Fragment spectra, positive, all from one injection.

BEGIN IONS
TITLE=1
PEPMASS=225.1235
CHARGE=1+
68.050 9 C4H6N+ loss of C7H11NO3
84.081 27 C5H10N+ loss of C6H7NO3
86.060 30 C4H8NO+ loss of C7H9NO2
141.066 10 C6H9N2O2+ loss of C5H8O
151.123 53 C9H15N2+ loss of C2H2O3
155.082 17 C7H11N2O2+ loss of C4H6O
169.134 21 C9H17N2O+ loss of C2O2
183.076 10 C8H11N2O3+ loss of C3H6
197.128 100 C10H17N2O2+ loss of CO
225.124 38 C11H17N2O3+ (precursor)
END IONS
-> Ion formula C11H17N2O3+; adduct and structure open. Retention time: 0.8 min.

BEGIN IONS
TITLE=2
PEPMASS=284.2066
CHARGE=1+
70.065 23
73.028 10 C3H5O2+
89.060 100 C4H9O2+ loss of C8H21NO4
90.063 10
112.075 13
130.065 16
133.086 54 C6H13O3+ loss of C6H17NO3
151.096 7 C6H15O4+ loss of C6H15NO2
177.112 10
239.149 53 C10H23O6+ loss of C2H7N
END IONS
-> Ion formula C12H30NO6+; adduct and structure open. Retention time: 1.2 min.

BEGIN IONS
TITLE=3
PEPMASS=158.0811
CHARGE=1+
70.065 32 C4H8N+ loss of C3H4O3
78.997 6
97.008 34
98.060 100 C5H8NO+ loss of C2H4O2
106.992 22
125.002 67
126.055 6 C6H8NO2+ loss of CH4O
130.086 9 C6H12NO2+ loss of CO
148.018 2
158.081 12 C7H12NO3+ (precursor)
END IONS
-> Ion formula C7H12NO3+; adduct and structure open. Retention time: 0.8 min.

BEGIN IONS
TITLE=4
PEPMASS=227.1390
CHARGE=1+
68.050 8 C4H6N+ loss of C7H13NO3
86.060 32 C4H8NO+ loss of C7H11NO2
86.096 68 C5H12N+ loss of C6H7NO3
114.055 15 C5H8NO2+ loss of C6H11NO
114.091 7 C6H12NO+ loss of C5H7NO2
136.112 4 C9H14N+ loss of C2H5NO3
153.139 4 C9H17N2+ loss of C2H2O3
181.133 7 C10H17N2O+ loss of CH2O2
199.144 6 C10H19N2O2+ loss of CO
227.139 100 C11H19N2O3+ (precursor)
END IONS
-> [M+H]+, C11H18N2O3, CC(C)CC1NC(=O)C2CC(O)CN2C1=O, cyclo(L-Leu-L-4-Hyp) [level 2] No standard was run, so an isomer is possible. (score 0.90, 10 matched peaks). Retention time: 0.8 min.

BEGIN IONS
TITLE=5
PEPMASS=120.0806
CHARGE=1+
60.045 4
65.039 4 C5H5+ loss of C3H5N
72.044 4
84.044 2
91.054 4 C7H7+ loss of CH3N
92.050 17 C6H6N+ loss of C2H4
93.070 10 C7H9+ loss of HCN
97.008 4
103.054 30 C8H7+ loss of NH3
120.081 100 C8H10N+ (precursor)
END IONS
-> Ion formula C8H10N+; adduct and structure open. Retention time: 1.0 min.

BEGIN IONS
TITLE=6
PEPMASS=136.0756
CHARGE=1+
91.054 100 C7H7+ loss of CH3NO
136.076 27 C8H10NO+ (precursor)
END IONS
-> Ion formula C8H10NO+; adduct and structure open. Retention time: 1.0 min.

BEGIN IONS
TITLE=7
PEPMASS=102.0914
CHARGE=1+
56.050 1 C3H6N+ loss of C2H6O
56.965 9
57.070 25 C4H9+ loss of CH3NO
60.045 19 C2H6NO+ loss of C3H6
79.018 3
84.044 23
84.081 2 C5H10N+ loss of H2O
85.065 7 C5H9O+ loss of NH3
88.023 5
102.091 100 C5H12NO+ (precursor)
END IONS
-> Ion formula C5H12NO+; adduct and structure open. Retention time: 0.8 min.

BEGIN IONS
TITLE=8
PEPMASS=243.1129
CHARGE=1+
69.070 19 C5H9+ loss of C9H6N2O2
84.044 21 C4H6NO+ loss of C10H9NO
86.060 62 C4H8NO+ loss of C10H7NO
86.096 25
102.055 100 C4H8NO2+ loss of C10H7N
114.091 34
187.123 39 C12H15N2+ loss of C2O2
197.128 40
215.118 31 C13H15N2O+ loss of CO
225.124 26
END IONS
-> Ion formula C14H15N2O2+; adduct and structure open. Retention time: 0.8 min.
Ranked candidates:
cyclo(6,7-en-Pro-Phe), O=C1NC(Cc2ccccc2)C(=O)N2CCC=C12 as [M+H]+ (47%)
cyclo(-L-Phe-D-6-Hyp), O=C1C(Cc2ccccc2)N=C(O)C2(O)CCCN12 as [M+H-H2O]+ (8%)
3S-hydroxylcyclo(S-Pro-S-Phe), O=C1NC(Cc2ccccc2)C(=O)N2C(O)CCC12 as [M+H-H2O]+ (4%)
something else (41%)

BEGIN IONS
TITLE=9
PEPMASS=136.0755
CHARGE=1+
91.054 100 C7H7+ loss of CH3NO
92.058 2
136.076 22 C8H10NO+ (precursor)
END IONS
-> Ion formula C8H10NO+; adduct and structure open. Retention time: 1.2 min.

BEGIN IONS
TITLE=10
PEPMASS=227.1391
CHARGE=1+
68.049 9 C4H6N+ loss of C7H13NO3
86.060 31 C4H8NO+ loss of C7H11NO2
86.096 70 C5H12N+ loss of C6H7NO3
114.055 16 C5H8NO2+ loss of C6H11NO
114.091 6 C6H12NO+ loss of C5H7NO2
136.112 3 C9H14N+ loss of C2H5NO3
153.139 5 C9H17N2+ loss of C2H2O3
181.134 8 C10H17N2O+ loss of CH2O2
199.144 5 C10H19N2O2+ loss of CO
227.139 100 C11H19N2O3+ (precursor)
END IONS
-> C11H19N2O3+; most likely C11H18N2O3 as [M+H]+. No structure assigned. Retention time: 0.7 min.
Ranked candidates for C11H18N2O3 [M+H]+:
CC(C)CC1NC(=O)C2C(O)CCN2C1=O (27%)
cyclo(L-Leu-L-4-Hyp), CC(C)CC1NC(=O)C2CC(O)CN2C1=O (12%)
cyclo(2-Hydroxy-Pro-Leu), CC(C)CC1NC(=O)C2(O)CCCN2C1=O (9%)
CCC(C)C1NC(=O)C2C(O)CCN2C1=O (6%)
CC(C)CC1N=C(O)C2CCC(O)N2C1=O (6%)
something else (40%)

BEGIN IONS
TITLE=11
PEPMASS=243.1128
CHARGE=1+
69.070 22 C5H9+ loss of C9H6N2O2
84.044 20 C4H6NO+ loss of C10H9NO
86.060 17 C4H8NO+ loss of C10H7NO
86.096 32
102.055 100 C4H8NO2+ loss of C10H7N
114.091 36
160.112 22 C11H14N+ loss of C3HNO2
187.123 46 C12H15N2+ loss of C2O2
197.128 38
215.118 37 C13H15N2O+ loss of CO
END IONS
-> Ion formula C14H15N2O2+; adduct and structure open. Retention time: 1.0 min.
Ranked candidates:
cyclo(6,7-en-Pro-Phe), O=C1NC(Cc2ccccc2)C(=O)N2CCC=C12 as [M+H]+ (47%)
cyclo(-L-Phe-D-6-Hyp), O=C1C(Cc2ccccc2)N=C(O)C2(O)CCCN12 as [M+H-H2O]+ (8%)
3S-hydroxylcyclo(S-Pro-S-Phe), O=C1NC(Cc2ccccc2)C(=O)N2C(O)CCC12 as [M+H-H2O]+ (4%)
something else (41%)

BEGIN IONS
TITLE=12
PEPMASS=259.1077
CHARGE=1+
86.060 16 C4H8NO+ loss of C10H7NO2
91.054 24 C7H7+ loss of C7H8N2O3
151.123 13
168.081 54 C12H10N+ loss of C2H5NO3
185.107 72 C12H13N2+ loss of C2H2O3
197.128 38
203.118 35 C12H15N2O+ loss of C2O2
225.124 19
231.113 100 C13H15N2O2+ loss of CO
259.109 27 C14H15N2O3+ (precursor)
END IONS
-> Ion formula C14H15N2O3+; adduct and structure open. Retention time: 0.8 min.
Ranked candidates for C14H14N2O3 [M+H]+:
O=C1NC(=Cc2ccccc2)C(=O)N2CC(O)CC12 (in silico) (15%)
O=C1C(=Cc2ccccc2)NC(=O)C2(O)CCCN12 (7%)
something else (78%)

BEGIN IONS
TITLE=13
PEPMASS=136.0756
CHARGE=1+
91.054 100 C7H7+ loss of CH3NO
136.076 26 C8H10NO+ (precursor)
END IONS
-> Ion formula C8H10NO+; adduct and structure open. Retention time: 1.1 min.

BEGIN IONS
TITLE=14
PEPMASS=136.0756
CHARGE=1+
91.054 100 C7H7+ loss of CH3NO
92.058 2
118.086 2
136.076 28 C8H10NO+ (precursor)
END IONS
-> Ion formula C8H10NO+; adduct and structure open. Retention time: 0.7 min.

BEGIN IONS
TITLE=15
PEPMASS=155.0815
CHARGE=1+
70.065 21 C4H8N+ loss of C3H3NO2
72.937 9
82.065 6 C5H8N+ loss of C2H3NO2
90.948 3
99.092 4 C5H11N2+ loss of C2O2
109.065 3
113.964 11
127.086 14 C6H11N2O+ loss of CO
131.974 7
155.082 100 C7H11N2O2+ (precursor)
END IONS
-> Ion formula C7H11N2O2+; adduct and structure open. May be an in-source fragment. Retention time: 0.8 min.

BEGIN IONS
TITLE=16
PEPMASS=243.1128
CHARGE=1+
69.070 19 C5H9+ loss of C9H6N2O2
84.044 18 C4H6NO+ loss of C10H9NO
86.060 28 C4H8NO+ loss of C10H7NO
86.096 15
102.055 100 C4H8NO2+ loss of C10H7N
114.091 36
160.112 24 C11H14N+ loss of C3HNO2
187.123 50 C12H15N2+ loss of C2O2
215.118 38 C13H15N2O+ loss of CO
243.113 10 C14H15N2O2+ (precursor)
END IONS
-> Ion formula C14H15N2O2+; adduct and structure open. Retention time: 1.1 min.

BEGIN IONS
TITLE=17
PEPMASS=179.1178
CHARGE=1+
56.965 1
73.028 3
91.054 1 C7H7+ loss of C3H8N2O
95.061 1 C5H7N2+ loss of C5H8O
120.081 13 C8H10N+ loss of C2H5NO
121.065 1 C8H9O+ loss of C2H6N2
149.071 4 C8H9N2O+ loss of C2H6
150.079 14 C8H10N2O+•
151.123 3 C9H15N2+ loss of CO
179.118 100 C10H15N2O+ (precursor)
END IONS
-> Ion formula C10H15N2O+; adduct and structure open. Retention time: 1.0 min.

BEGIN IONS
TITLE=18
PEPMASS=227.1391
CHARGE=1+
68.050 10 C4H6N+ loss of C7H13NO3
72.044 3
86.060 34 C4H8NO+ loss of C7H11NO2
86.096 87 C5H12N+ loss of C6H7NO3
114.055 21 C5H8NO2+ loss of C6H11NO
114.091 8 C6H12NO+ loss of C5H7NO2
153.139 5 C9H17N2+ loss of C2H2O3
181.133 8 C10H17N2O+ loss of CH2O2
199.144 6 C10H19N2O2+ loss of CO
227.139 100 C11H19N2O3+ (precursor)
END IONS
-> Putatively cyclo(L-Leu-L-4-Hyp) (C11H18N2O3, [M+H]+): C1C(O)CN2C(=O)C(CC(C)C)NC(=O)C12 A positional isomer or stereoisomer could give the same spectrum. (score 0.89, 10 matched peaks). Retention time: 0.9 min.

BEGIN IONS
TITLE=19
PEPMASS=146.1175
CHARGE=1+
86.060 3
86.096 100 C5H12N+ loss of C2H4O2
118.065 3
128.049 3
146.118 4 C7H16NO2+ (precursor)
END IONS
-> Ion formula C7H16NO2+; adduct and structure open. Retention time: 0.9 min.

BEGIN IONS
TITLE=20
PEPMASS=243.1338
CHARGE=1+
69.070 20 C5H9+ loss of C6H10N2O4
84.044 22 C4H6NO+ loss of C7H13NO3
86.060 74 C4H8NO+ loss of C7H11NO3
86.096 27 C5H12N+ loss of C6H7NO4
102.055 100 C4H8NO2+ loss of C7H11NO2
114.091 36 C6H12NO+ loss of C5H7NO3
187.123 40
197.128 47 C10H17N2O2+ loss of CH2O2
215.118 29
225.124 28 C11H17N2O3+ loss of H2O
END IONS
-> C11H19N2O4+; most likely C11H18N2O4 as [M+H]+. No structure assigned. Retention time: 0.8 min.

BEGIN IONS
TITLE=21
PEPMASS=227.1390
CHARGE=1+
68.050 9 C4H6N+ loss of C7H13NO3
86.060 25 C4H8NO+ loss of C7H11NO2
86.096 63 C5H12N+ loss of C6H7NO3
114.055 15 C5H8NO2+ loss of C6H11NO
114.091 4 C6H12NO+ loss of C5H7NO2
136.112 3 C9H14N+ loss of C2H5NO3
153.139 5 C9H17N2+ loss of C2H2O3
181.133 6 C10H17N2O+ loss of CH2O2
199.144 6 C10H19N2O2+ loss of CO
227.139 100 C11H19N2O3+ (precursor)
END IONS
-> Putatively cyclo(L-Leu-L-4-Hyp) (C11H18N2O3, [M+H]+): CC(C)CC1NC(=O)C2CC(O)CN2C1=O Isomers are not excluded. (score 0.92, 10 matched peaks). Retention time: 1.0 min.

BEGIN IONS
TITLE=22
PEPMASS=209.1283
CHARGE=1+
68.050 9 C4H6N+ loss of C7H11NO2
69.070 8 C5H9+ loss of C6H8N2O2
70.065 15 C4H8N+ loss of C7H9NO2
113.071 13 C5H9N2O+ loss of C6H8O
114.055 14 C5H8NO2+ loss of C6H9N
124.112 30 C8H14N+ loss of C3H3NO2
125.071 10 C6H9N2O+ loss of C5H8O
153.139 100 C9H17N2+ loss of C2O2
181.133 93 C10H17N2O+ loss of CO
209.128 64 C11H17N2O2+ (precursor)
END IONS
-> Ion formula C11H17N2O2+; adduct and structure open. Retention time: 0.9 min.

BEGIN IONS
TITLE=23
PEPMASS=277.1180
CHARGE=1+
84.044 22 C4H6NO+ loss of C10H11NO3
86.060 52 C4H8NO+ loss of C10H9NO3
86.096 17 C5H12N+ loss of C9H5NO4
91.054 21 C7H7+ loss of C7H10N2O4
102.055 63 C4H8NO2+ loss of C10H9NO2
120.081 100 C8H10N+ loss of C6H7NO4
148.076 26 C9H10NO+ loss of C5H7NO3
185.107 20 C12H13N2+ loss of C2H4O4
231.113 56 C13H15N2O2+ loss of CH2O2
259.108 21 C14H15N2O3+ loss of H2O
END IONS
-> C14H17N2O4+; most likely C14H16N2O4 as [M+H]+. No structure assigned. Retention time: 1.1 min.

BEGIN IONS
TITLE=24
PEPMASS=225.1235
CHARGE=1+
56.050 6 C3H6N+ loss of C8H11NO3
68.049 5 C4H6N+ loss of C7H11NO3
84.081 29 C5H10N+ loss of C6H7NO3
86.060 11 C4H8NO+ loss of C7H9NO2
141.066 10 C6H9N2O2+ loss of C5H8O
151.123 75 C9H15N2+ loss of C2H2O3
169.133 29 C9H17N2O+ loss of C2O2
179.118 5 C10H15N2O+ loss of CH2O2
197.128 100 C10H17N2O2+ loss of CO
225.124 21 C11H17N2O3+ (precursor)
END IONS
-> Ion formula C11H17N2O3+; adduct and structure open. Retention time: 1.0 min.

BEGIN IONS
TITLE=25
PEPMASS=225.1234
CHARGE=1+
56.050 7 C3H6N+ loss of C8H11NO3
68.050 9 C4H6N+ loss of C7H11NO3
84.081 31 C5H10N+ loss of C6H7NO3
86.060 25 C4H8NO+ loss of C7H9NO2
141.066 11 C6H9N2O2+ loss of C5H8O
151.123 64 C9H15N2+ loss of C2H2O3
155.082 11 C7H11N2O2+ loss of C4H6O
169.133 26 C9H17N2O+ loss of C2O2
197.128 100 C10H17N2O2+ loss of CO
225.124 38 C11H17N2O3+ (precursor)
END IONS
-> Ion formula C11H17N2O3+; adduct and structure open. Likely class: Carboxylic acids and derivatives. Retention time: 0.9 min.

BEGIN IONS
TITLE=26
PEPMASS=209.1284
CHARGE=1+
68.050 8 C4H6N+ loss of C7H11NO2
70.065 32 C4H8N+ loss of C7H9NO2
113.071 10 C5H9N2O+ loss of C6H8O
114.055 11 C5H8NO2+ loss of C6H9N
124.112 25 C8H14N+ loss of C3H3NO2
125.071 11 C6H9N2O+ loss of C5H8O
153.139 88 C9H17N2+ loss of C2O2
181.099 8
181.133 100 C10H17N2O+ loss of CO
209.129 53 C11H17N2O2+ (precursor)
END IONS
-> Ion formula C11H17N2O2+; adduct and structure open. Retention time: 1.2 min.

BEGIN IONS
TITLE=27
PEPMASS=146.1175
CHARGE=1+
57.034 2
86.060 5 C4H8NO+ loss of C3H8O
86.096 100 C5H12N+ loss of C2H4O2
118.065 4
128.050 2
146.118 4 C7H16NO2+ (precursor)
END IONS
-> Ion formula C7H16NO2+; adduct and structure open. Retention time: 1.0 min.

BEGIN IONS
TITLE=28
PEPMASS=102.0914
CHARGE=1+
56.965 2
57.070 22 C4H9+ loss of CH3NO
58.065 1 C3H8N+ loss of C2H4O
60.045 21 C2H6NO+ loss of C3H6
84.044 6
84.081 2 C5H10N+ loss of H2O
85.065 6 C5H9O+ loss of NH3
86.060 1
88.023 1
102.091 100 C5H12NO+ (precursor)
END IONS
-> Ion formula C5H12NO+; adduct and structure open. Retention time: 0.7 min.

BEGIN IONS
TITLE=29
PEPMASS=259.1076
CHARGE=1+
68.050 12 C4H6N+ loss of C10H9NO3
86.060 24 C4H8NO+ loss of C10H7NO2
91.054 22 C7H7+ loss of C7H8N2O3
168.081 51 C12H10N+ loss of C2H5NO3
185.107 74 C12H13N2+ loss of C2H2O3
197.128 23
203.118 33 C12H15N2O+ loss of C2O2
225.123 34
231.113 100 C13H15N2O2+ loss of CO
259.112 28
END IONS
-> C14H15N2O3+; most likely C14H14N2O3 as [M+H]+. No structure assigned. Retention time: 0.9 min.
Ranked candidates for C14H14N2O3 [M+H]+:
O=C1NC(=Cc2ccccc2)C(=O)N2CC(O)CC12 (in silico) (19%)
O=C1C(=Cc2ccccc2)NC(=O)C2(O)CCCN12 (4%)
something else (77%)

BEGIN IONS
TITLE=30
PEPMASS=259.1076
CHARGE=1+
91.054 22 C7H7+ loss of C7H8N2O3
101.071 10 C4H9N2O+ loss of C10H6O2
103.054 6 C8H7+ loss of C6H8N2O3
168.081 51 C12H10N+ loss of C2H5NO3
185.107 82 C12H13N2+ loss of C2H2O3
203.118 36 C12H15N2O+ loss of C2O2
213.102 6 C13H13N2O+ loss of CH2O2
227.139 9
231.113 100 C13H15N2O2+ loss of CO
259.109 18 C14H15N2O3+ (precursor)
END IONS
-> Ion formula C14H15N2O3+; adduct and structure open. Retention time: 1.1 min.

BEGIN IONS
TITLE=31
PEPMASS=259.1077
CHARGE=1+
86.060 8 C4H8NO+ loss of C10H7NO2
91.054 24 C7H7+ loss of C7H8N2O3
101.071 9 C4H9N2O+ loss of C10H6O2
103.054 7 C8H7+ loss of C6H8N2O3
168.081 55 C12H10N+ loss of C2H5NO3
185.107 77 C12H13N2+ loss of C2H2O3
203.118 36 C12H15N2O+ loss of C2O2
227.139 10
231.113 100 C13H15N2O2+ loss of CO
259.111 26
END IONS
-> Ion formula C14H15N2O3+; adduct and structure open. Retention time: 1.0 min.

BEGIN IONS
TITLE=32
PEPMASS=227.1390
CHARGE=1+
68.050 8 C4H6N+ loss of C7H13NO3
86.060 39 C4H8NO+ loss of C7H11NO2
86.096 83 C5H12N+ loss of C6H7NO3
114.055 19 C5H8NO2+ loss of C6H11NO
114.091 10 C6H12NO+ loss of C5H7NO2
143.081 10 C6H11N2O2+ loss of C5H8O
153.139 5 C9H17N2+ loss of C2H2O3
181.133 9 C10H17N2O+ loss of CH2O2
199.144 5 C10H19N2O2+ loss of CO
227.139 100 C11H19N2O3+ (precursor)
END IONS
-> cyclo(L-Leu-L-4-Hyp), C11H18N2O3, [M+H]+, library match (level 2). SMILES CC(C)CC1NC(=O)C2CC(O)CN2C1=O No standard was run, so an isomer is possible. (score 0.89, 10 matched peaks). Retention time: 1.2 min.

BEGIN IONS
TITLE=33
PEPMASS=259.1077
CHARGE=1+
91.054 27 C7H7+ loss of C7H8N2O3
151.123 28
156.065 23 C7H10NO3+ loss of C7H5N
168.081 54 C12H10N+ loss of C2H5NO3
185.107 82 C12H13N2+ loss of C2H2O3
197.128 77
203.118 35 C12H15N2O+ loss of C2O2
225.123 33
231.113 100 C13H15N2O2+ loss of CO
259.109 31 C14H15N2O3+ (precursor)
END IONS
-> Ion formula C14H15N2O3+; adduct and structure open. Retention time: 0.9 min.
Ranked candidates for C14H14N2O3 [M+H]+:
O=C1NC(=Cc2ccccc2)C(=O)N2CC(O)CC12 (in silico) (15%)
O=C1C(=Cc2ccccc2)NC(=O)C2(O)CCCN12 (7%)
something else (78%)

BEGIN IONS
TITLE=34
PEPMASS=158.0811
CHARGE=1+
70.065 33 C4H8N+ loss of C3H4O3
78.997 3
97.008 13
98.060 100 C5H8NO+ loss of C2H4O2
106.992 8
125.002 26
126.055 7 C6H8NO2+ loss of CH4O
130.086 5 C6H12NO2+ loss of CO
158.081 8 C7H12NO3+ (precursor)
END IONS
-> Ion formula C7H12NO3+; adduct and structure open. Retention time: 0.7 min.

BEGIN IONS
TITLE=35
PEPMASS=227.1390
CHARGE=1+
68.050 20 C4H6N+ loss of C7H13NO3
70.065 5 C4H8N+ loss of C7H11NO3
86.060 40 C4H8NO+ loss of C7H11NO2
86.096 78 C5H12N+ loss of C6H7NO3
114.055 17 C5H8NO2+ loss of C6H11NO
114.091 6 C6H12NO+ loss of C5H7NO2
153.139 11 C9H17N2+ loss of C2H2O3
181.133 14 C10H17N2O+ loss of CH2O2
199.144 7 C10H19N2O2+ loss of CO
227.139 100 C11H19N2O3+ (precursor)
END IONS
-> C11H19N2O3+; most likely C11H18N2O3 as [M+H]+. No structure assigned. Retention time: 1.1 min.
Ranked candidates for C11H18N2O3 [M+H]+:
CC(C)CC1NC(=O)C2C(O)CCN2C1=O (27%)
cyclo(L-Leu-L-4-Hyp), CC(C)CC1NC(=O)C2CC(O)CN2C1=O (12%)
cyclo(2-Hydroxy-Pro-Leu), CC(C)CC1NC(=O)C2(O)CCCN2C1=O (9%)
CCC(C)C1NC(=O)C2C(O)CCN2C1=O (6%)
CC(C)CC1N=C(O)C2CCC(O)N2C1=O (6%)
something else (40%)

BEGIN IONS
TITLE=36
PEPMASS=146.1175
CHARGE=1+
57.034 3
86.060 6 C4H8NO+ loss of C3H8O
86.096 100 C5H12N+ loss of C2H4O2
118.065 5
123.964 2
124.015 3
128.050 4
146.117 5 C7H16NO2+ (precursor)
END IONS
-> Ion formula C7H16NO2+; adduct and structure open. Likely class: Carboxylic acids and derivatives. Retention time: 1.1 min.

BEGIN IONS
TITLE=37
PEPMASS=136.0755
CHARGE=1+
91.054 100 C7H7+ loss of CH3NO
92.058 2
136.076 27 C8H10NO+ (precursor)
END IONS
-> Ion formula C8H10NO+; adduct and structure open. May be an in-source fragment. Retention time: 0.9 min.

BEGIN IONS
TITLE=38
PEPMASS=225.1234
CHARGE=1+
56.050 8 C3H6N+ loss of C8H11NO3
68.050 7 C4H6N+ loss of C7H11NO3
84.081 30 C5H10N+ loss of C6H7NO3
86.060 15 C4H8NO+ loss of C7H9NO2
141.066 12 C6H9N2O2+ loss of C5H8O
151.123 69 C9H15N2+ loss of C2H2O3
155.082 7 C7H11N2O2+ loss of C4H6O
169.133 26 C9H17N2O+ loss of C2O2
197.128 100 C10H17N2O2+ loss of CO
225.124 24 C11H17N2O3+ (precursor)
END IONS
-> Ion formula C11H17N2O3+; adduct and structure open. Likely class: Carboxylic acids and derivatives. Retention time: 0.7 min.

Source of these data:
Source given for the study: community of bacterial strains
Instrument: Q Exactive Plus
Setting: sponge inner cup
Medium: marine broth
Extract: ethyl acetate
Method: Q Exactive Plus, C18, positive mode
Material: bacterial culture ethyl acetate extract
Title: 18 Bacterial Strains Cliona Patera 03092020
Tags: bacteria, marine, cliona patera
MassIVE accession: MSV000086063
